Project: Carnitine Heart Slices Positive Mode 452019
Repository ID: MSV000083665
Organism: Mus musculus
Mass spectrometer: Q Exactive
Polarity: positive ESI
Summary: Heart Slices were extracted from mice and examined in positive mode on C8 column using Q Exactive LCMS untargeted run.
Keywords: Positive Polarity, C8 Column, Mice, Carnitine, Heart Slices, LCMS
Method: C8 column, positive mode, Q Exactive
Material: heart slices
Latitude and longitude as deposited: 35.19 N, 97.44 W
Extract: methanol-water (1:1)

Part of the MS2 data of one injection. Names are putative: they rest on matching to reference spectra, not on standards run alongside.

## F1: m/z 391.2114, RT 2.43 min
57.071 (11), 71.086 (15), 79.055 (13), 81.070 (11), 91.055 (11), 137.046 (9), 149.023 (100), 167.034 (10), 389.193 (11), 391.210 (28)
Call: Composition C22H31O6+; not identified further.
Assigned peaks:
- 57.071 = C4H9+
- 71.086 = C5H11+
- 79.055 = C6H7+
- 81.070 = C6H9+
- 91.055 = C7H7+
- 149.023 = C8H5O3+
- 167.034 = C8H7O4+
- 391.210 = C22H31O6+ precursor

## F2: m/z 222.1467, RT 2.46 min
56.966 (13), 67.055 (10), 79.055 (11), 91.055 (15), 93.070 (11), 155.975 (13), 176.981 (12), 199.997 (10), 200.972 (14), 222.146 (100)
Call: Composition C11H21NNaO2+; not identified further. Another ion of the same compound would help confirm this.
Assigned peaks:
- 67.055 = C5H7+ (C6H14NNaO2 lost)
- 79.055 = C6H7+ (C5H14NNaO2 lost)
- 91.055 = C7H7+ (C4H14NNaO2 lost)
- 93.070 = C7H9+ (C4H12NNaO2 lost)
- 222.146 = C11H21NNaO2+ precursor

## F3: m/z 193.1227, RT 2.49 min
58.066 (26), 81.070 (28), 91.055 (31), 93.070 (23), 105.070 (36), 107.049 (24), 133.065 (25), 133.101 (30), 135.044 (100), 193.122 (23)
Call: Composition C12H17O2+; not identified further.
Assigned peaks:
- 81.070 = C6H9+ (C6H8O2 lost)
- 91.055 = C7H7+ (C5H10O2 lost)
- 93.070 = C7H9+ (C5H8O2 lost)
- 105.070 = C8H9+ (C4H8O2 lost)
- 107.049 = C7H7O+ (C5H10O lost)
- 133.065 = C9H9O+ (C3H8O lost)
- 133.101 = C10H13+ (C2H4O2 lost)
- 135.044 = C8H7O2+ (C4H10 lost)
- 193.122 = C12H17O2+ precursor

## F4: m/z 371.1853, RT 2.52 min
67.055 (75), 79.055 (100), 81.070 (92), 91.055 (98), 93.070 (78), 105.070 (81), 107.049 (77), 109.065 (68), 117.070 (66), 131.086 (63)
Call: Composition C22H27O5+; not identified further. Another ion of the same compound would help confirm this.
Assigned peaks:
- 67.055 = C5H7+
- 79.055 = C6H7+
- 81.070 = C6H9+
- 91.055 = C7H7+
- 93.070 = C7H9+
- 105.070 = C8H9+
- 107.049 = C7H7O+
- 109.065 = C7H9O+
- 117.070 = C9H9+
- 131.086 = C10H11+

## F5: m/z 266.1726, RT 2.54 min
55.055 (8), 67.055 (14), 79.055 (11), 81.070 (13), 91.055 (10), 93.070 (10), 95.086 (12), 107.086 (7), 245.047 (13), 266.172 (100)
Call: Composition C13H25NNaO3+; not identified further. Another ion of the same compound would help confirm this.
Assigned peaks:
- 55.055 = C4H7+
- 67.055 = C5H7+ (C8H18NNaO3 lost)
- 79.055 = C6H7+ (C7H18NNaO3 lost)
- 81.070 = C6H9+ (C7H16NNaO3 lost)
- 91.055 = C7H7+ (C6H18NNaO3 lost)
- 93.070 = C7H9+ (C6H16NNaO3 lost)
- 95.086 = C7H11+ (C6H14NNaO3 lost)
- 107.086 = C8H11+ (C5H14NNaO3 lost)
- 266.172 = C13H25NNaO3+ precursor

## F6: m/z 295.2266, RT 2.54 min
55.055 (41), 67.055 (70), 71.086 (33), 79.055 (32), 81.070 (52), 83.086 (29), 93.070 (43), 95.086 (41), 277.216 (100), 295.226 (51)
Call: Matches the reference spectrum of FA 18:3;O: C18H30O3, ion [M+H]+.
Assigned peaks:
- 55.055 = C4H7+
- 67.055 = C5H7+
- 71.086 = C5H11+
- 79.055 = C6H7+
- 81.070 = C6H9+
- 83.086 = C6H11+
- 93.070 = C7H9+
- 95.086 = C7H11+
- 295.226 = C18H31O3+ precursor

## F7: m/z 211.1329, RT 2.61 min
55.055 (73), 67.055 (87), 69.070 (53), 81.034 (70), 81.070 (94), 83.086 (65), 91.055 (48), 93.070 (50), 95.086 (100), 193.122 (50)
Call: Ion C12H19O3+, likely [M+H]+ of C12H18O3; structure open.
Assigned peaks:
- 55.055 = C4H7+ (C8H12O3 lost)
- 67.055 = C5H7+ (C7H12O3 lost)
- 69.070 = C5H9+ (C7H10O3 lost)
- 81.034 = C5H5O+ (C7H14O2 lost)
- 81.070 = C6H9+ (C6H10O3 lost)
- 83.086 = C6H11+ (C6H8O3 lost)
- 91.055 = C7H7+ (C5H12O3 lost)
- 93.070 = C7H9+ (C5H10O3 lost)
- 95.086 = C7H11+ (C5H8O3 lost)
- 193.122 = C12H17O2+ (H2O lost)
Chance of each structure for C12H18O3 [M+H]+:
- 2-furan-octanoic acid, O=C(O)CCCCCCCc1ccco1 0.10
- none of these 0.90

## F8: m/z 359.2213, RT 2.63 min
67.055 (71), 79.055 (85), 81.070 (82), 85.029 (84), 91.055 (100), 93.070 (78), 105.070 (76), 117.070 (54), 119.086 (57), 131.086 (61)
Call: Composition C22H31O4+; not identified further.
Assigned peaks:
- 67.055 = C5H7+
- 79.055 = C6H7+
- 81.070 = C6H9+
- 85.029 = C4H5O2+
- 91.055 = C7H7+
- 93.070 = C7H9+
- 105.070 = C8H9+
- 117.070 = C9H9+
- 119.086 = C9H11+
- 131.086 = C10H11+

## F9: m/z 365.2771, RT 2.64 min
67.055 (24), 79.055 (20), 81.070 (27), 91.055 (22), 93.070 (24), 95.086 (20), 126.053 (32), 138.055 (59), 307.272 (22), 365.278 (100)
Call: Lauramidopropyl betaine, CCCCCCCCCCCC(=O)NCCC[N+](C)(C)CC(=O)[O-] or a close isomer (C19H38N2O3, [M+Na]+).
Assigned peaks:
- 67.055 = C5H7+
- 79.055 = C6H7+
- 81.070 = C6H9+
- 91.055 = C7H7+
- 93.070 = C7H9+
- 95.086 = C7H11+
- 126.053 = C4H9NNaO2+
- 138.055 = C7H8NO2+
- 307.272 = C17H36N2NaO+ (C2H2O2 lost)
- 365.278 = C19H38N2NaO3+ precursor
Chance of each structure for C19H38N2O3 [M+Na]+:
- Lauramidopropyl betaine, CCCCCCCCCCCC(=O)NCCC[N+](C)(C)CC(=O)[O-] 0.91
- none of these 0.09

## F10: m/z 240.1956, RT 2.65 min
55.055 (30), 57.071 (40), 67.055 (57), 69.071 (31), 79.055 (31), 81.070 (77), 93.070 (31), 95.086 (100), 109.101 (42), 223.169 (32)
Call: Composition C14H26NO2+; not identified further.
Assigned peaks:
- 55.055 = C4H7+ (C10H19NO2 lost)
- 57.071 = C4H9+ (C10H17NO2 lost)
- 67.055 = C5H7+ (C9H19NO2 lost)
- 69.071 = C5H9+ (C9H17NO2 lost)
- 79.055 = C6H7+ (C8H19NO2 lost)
- 81.070 = C6H9+ (C8H17NO2 lost)
- 93.070 = C7H9+ (C7H17NO2 lost)
- 95.086 = C7H11+ (C7H15NO2 lost)
- 109.101 = C8H13+ (C6H13NO2 lost)
- 223.169 = C14H23O2+ (NH3 lost)

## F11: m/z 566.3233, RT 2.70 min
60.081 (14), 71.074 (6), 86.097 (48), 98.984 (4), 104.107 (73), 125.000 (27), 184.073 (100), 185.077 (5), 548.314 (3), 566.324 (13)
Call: Composition C28H50NNaO7P+; not identified further. Likely class: Glycerophospholipids.
Assigned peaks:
- 60.081 = C3H10N+
- 86.097 = C5H12N+
- 104.107 = C5H14NO+
- 566.324 = C28H50NNaO7P+ precursor

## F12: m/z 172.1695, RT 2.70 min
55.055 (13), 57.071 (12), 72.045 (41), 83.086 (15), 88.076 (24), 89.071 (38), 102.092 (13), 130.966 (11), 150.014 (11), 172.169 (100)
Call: Ion C10H22NO+, likely [M+H]+ of C10H21NO; structure open.
Assigned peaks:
- 55.055 = C4H7+ (C6H15NO lost)
- 57.071 = C4H9+ (C6H13NO lost)
- 72.045 = C3H6NO+ (C7H16 lost)
- 83.086 = C6H11+ (C4H11NO lost)
- 88.076 = C4H10NO+ (C6H12 lost)
- 102.092 = C5H12NO+ (C5H10 lost)
- 172.169 = C10H22NO+ precursor
Chance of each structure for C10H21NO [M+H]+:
- Decanamide, CCCCCCCCCC(N)=O 0.13
- none of these 0.87
